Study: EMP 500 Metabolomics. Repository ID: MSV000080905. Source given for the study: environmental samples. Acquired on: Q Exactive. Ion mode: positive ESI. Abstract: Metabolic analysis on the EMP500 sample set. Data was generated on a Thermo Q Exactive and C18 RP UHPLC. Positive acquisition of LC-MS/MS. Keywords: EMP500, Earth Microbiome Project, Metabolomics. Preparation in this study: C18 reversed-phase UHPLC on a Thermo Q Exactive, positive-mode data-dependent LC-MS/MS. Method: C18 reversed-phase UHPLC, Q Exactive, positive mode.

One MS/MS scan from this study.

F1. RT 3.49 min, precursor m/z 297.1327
57.0704: 100% [C4H9+]
279.1229: 61% [C15H19O5+ (loss of H2O)]
133.0648: 47% [C9H9O+]
265.1432: 42%
223.0968: 28% [C12H15O4+ (loss of C3H6O2)]
279.1587: 26%
195.1016: 23% [C11H15O3+]
95.0856: 23% [C7H11+]
81.0701: 21% [C6H9+]
217.1227: 19% [C14H17O2+ (loss of CH4O4)]
Interpretation: Ion formula probably C15H21O6+.
